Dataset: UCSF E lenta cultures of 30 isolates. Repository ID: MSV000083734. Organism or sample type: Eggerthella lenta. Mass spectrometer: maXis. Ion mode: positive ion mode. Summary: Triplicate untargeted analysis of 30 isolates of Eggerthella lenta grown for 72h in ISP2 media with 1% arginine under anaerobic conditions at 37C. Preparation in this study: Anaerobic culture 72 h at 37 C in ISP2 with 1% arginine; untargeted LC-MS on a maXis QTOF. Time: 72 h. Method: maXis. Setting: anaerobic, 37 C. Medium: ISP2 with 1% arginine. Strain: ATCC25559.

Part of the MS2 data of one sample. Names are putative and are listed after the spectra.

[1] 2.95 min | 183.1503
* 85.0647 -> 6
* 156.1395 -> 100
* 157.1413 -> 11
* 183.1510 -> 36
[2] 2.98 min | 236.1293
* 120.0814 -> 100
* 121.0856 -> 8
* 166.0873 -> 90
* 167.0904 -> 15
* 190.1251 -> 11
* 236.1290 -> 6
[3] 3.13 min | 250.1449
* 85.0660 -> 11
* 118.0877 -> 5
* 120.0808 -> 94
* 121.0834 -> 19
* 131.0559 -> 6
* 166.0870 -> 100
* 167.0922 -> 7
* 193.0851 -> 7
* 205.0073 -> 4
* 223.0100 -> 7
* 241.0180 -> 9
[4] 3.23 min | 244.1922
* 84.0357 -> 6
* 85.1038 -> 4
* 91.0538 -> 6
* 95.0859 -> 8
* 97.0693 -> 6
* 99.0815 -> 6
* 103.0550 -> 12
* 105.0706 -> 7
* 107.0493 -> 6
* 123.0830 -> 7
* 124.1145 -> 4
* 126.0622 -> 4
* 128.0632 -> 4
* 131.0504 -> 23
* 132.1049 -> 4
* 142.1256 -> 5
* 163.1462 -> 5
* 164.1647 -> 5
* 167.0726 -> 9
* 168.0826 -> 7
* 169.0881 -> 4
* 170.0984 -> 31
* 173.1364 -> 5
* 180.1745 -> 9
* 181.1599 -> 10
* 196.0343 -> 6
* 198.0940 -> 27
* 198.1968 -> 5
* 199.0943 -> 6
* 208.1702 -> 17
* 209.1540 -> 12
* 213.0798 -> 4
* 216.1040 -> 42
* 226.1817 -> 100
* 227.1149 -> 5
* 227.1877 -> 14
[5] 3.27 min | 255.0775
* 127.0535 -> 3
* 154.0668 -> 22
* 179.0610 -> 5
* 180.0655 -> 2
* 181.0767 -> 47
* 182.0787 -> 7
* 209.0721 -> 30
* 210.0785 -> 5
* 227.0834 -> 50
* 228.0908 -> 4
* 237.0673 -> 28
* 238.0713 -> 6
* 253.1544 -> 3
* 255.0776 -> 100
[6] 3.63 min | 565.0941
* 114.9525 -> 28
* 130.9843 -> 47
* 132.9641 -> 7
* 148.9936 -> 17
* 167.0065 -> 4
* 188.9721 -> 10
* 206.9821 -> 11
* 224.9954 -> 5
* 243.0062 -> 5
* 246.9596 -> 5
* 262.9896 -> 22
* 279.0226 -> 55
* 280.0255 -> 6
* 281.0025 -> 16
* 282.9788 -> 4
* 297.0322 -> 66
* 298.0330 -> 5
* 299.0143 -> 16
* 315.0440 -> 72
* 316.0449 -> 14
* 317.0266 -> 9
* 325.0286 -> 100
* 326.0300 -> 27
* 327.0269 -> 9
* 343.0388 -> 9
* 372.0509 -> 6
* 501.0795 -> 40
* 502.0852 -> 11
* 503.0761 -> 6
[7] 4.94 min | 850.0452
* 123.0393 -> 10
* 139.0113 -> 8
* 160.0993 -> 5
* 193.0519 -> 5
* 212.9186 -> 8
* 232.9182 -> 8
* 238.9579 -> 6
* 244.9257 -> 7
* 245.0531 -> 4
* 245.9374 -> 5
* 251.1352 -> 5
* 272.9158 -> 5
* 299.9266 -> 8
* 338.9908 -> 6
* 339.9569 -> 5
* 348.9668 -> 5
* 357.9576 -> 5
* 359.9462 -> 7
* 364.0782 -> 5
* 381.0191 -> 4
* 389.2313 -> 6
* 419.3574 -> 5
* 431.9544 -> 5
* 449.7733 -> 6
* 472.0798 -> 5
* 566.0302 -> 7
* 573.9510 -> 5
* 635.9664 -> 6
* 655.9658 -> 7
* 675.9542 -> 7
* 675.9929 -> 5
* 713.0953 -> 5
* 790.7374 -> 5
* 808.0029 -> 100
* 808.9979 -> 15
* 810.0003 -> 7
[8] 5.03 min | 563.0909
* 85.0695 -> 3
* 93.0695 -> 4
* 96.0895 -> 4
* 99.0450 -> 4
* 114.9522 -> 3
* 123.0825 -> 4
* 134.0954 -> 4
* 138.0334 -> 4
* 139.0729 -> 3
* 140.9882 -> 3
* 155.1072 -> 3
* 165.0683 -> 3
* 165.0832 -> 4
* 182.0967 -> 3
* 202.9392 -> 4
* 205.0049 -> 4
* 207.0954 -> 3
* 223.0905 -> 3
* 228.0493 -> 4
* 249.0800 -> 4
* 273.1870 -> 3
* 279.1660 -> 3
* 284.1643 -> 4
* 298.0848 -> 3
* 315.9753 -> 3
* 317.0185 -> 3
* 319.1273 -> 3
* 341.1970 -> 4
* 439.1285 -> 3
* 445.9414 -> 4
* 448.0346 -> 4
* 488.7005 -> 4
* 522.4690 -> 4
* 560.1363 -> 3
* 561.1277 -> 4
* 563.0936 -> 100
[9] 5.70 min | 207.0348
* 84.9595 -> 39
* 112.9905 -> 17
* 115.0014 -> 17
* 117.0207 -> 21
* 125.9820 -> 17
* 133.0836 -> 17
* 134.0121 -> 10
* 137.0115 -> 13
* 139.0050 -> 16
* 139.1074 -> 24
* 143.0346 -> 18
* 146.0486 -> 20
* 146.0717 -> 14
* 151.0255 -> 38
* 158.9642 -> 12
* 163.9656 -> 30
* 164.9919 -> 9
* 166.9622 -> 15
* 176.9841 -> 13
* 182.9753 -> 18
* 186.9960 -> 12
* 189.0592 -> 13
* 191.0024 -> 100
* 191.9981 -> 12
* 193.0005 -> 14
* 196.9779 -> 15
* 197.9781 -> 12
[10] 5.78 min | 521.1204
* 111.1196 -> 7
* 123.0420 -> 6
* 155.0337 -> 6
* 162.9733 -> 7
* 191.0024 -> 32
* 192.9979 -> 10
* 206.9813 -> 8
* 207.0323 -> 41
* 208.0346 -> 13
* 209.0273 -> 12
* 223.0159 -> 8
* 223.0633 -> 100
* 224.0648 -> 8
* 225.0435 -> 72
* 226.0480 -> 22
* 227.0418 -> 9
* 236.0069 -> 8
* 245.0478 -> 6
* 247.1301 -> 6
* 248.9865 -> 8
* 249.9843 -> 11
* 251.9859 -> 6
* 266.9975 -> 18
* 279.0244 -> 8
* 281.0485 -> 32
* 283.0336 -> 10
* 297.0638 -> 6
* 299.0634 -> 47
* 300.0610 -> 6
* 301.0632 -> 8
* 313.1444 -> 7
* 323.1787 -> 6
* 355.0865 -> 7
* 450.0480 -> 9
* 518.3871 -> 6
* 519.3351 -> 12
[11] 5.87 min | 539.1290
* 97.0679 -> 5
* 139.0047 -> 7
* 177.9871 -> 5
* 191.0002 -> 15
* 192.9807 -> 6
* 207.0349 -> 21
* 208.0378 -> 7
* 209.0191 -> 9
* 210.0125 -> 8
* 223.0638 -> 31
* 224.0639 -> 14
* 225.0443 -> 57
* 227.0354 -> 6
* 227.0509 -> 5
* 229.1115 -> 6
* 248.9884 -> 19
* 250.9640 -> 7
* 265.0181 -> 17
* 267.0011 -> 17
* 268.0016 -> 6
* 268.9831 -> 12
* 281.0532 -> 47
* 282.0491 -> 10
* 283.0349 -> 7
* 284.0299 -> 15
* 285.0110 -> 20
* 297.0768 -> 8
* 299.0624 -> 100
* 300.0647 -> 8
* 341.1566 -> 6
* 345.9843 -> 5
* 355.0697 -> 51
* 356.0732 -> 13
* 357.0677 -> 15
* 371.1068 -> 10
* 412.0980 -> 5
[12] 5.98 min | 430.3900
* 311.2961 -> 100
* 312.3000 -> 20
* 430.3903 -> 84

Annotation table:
1 (183.1503): Ion C10H19N2O+, likely [M+H]+ of C10H18N2O; structure open.
Peak assignments: 183.1510 precursor | 156.1395 C9H18NO+ loss of HCN | 85.0647 C5H9O+ loss of C5H10N2
2 (236.1293): Level 2: Phe-C4:0 | C13H17NO3 | [M+H]+ | C(Cc1ccccc1)(NC(=O)CCC)C(=O)O Stereochemistry is not determined.
Peak assignments: 236.1290 precursor | 166.0873 C9H12NO2+ loss of C4H6O | 120.0814 C8H10N+ phenylalanine immonium
3 (250.1449): Ion formula C14H20NO3+; adduct and structure open. Class: Carboxylic acids and derivatives. Confidence 1.00.
Peak assignments: 193.0851 C11H13O3+ loss of C3H7N | 166.0870 C9H12NO2+ loss of C5H8O | 120.0808 C8H10N+ | 85.0660 C5H9O+
4 (244.1922): Ion C13H26NO3+, likely [M+H]+ of C13H25NO3; structure open.
Peak assignments: 226.1817 C13H24NO2+ loss of H2O | 209.1540 C13H21O2+ loss of H2O + NH3 | 208.1702 C13H22NO+ loss of 2 H2O | 181.1599 C12H21O+ loss of CH5NO2 | 180.1745 C12H22N+ loss of CH2O2 + H2O | 107.0493 C7H7O+ | 105.0706 C8H9+ | 103.0550 C8H7+ | 99.0815 C6H11O+ | 95.0859 C7H11+ | 91.0538 C7H7+
5 (255.0775): Ion C14H11N2O3+, likely [M+H]+ of C14H10N2O3; structure open.
Peak assignments: 255.0776 precursor | 237.0673 C14H9N2O2+ loss of H2O | 227.0834 C13H11N2O2+ loss of CO | 209.0721 C13H9N2O+ loss of CH2O2 | 181.0767 C12H9N2+ loss of C2H2O3 | 179.0610 C12H7N2+ loss of C2H4O3 | 127.0535 C10H7+
Chance of each structure for C14H10N2O3 [M+H]+: 15% 9H-Pyrido(3,4-b)indole-3-carboxylic acid, 1-acetyl-, CC(=O)c1nc(C(=O)O)cc2c1[nH]c1ccccc12 | 10% O=C(O)c1cc2c([nH]c3ccccc32)c(C=CO)n1 (in silico) | 75% none of these
6 (565.0941): Unknown.
7 (850.0452): No annotation.
8 (563.0909): The ion is best explained as C20H21BrFN10O4+.
Peak assignments: 563.0936 precursor | 448.0346 C16H15BrN7O4+ | 439.1285 C19H16FN8O4+ | 202.9392 C6H3BrFNO+• | 182.0967 C13H12N+ | 165.0832 C9H10FN2+ | 165.0683 C5H10FN2O3+ | 155.1072 C9H15O2+ | 123.0825 C5H12FO2+ | 99.0450 C5H7O2+ | 93.0695 C7H9+
9 (207.0348): No confident match or formula.
10 (521.1204): Not annotated.
11 (539.1290): No annotation.
12 (430.3900): Ion formula C25H52NO4+; adduct and structure open.
Peak assignments: 430.3903 precursor | 311.2961 C20H39O2+
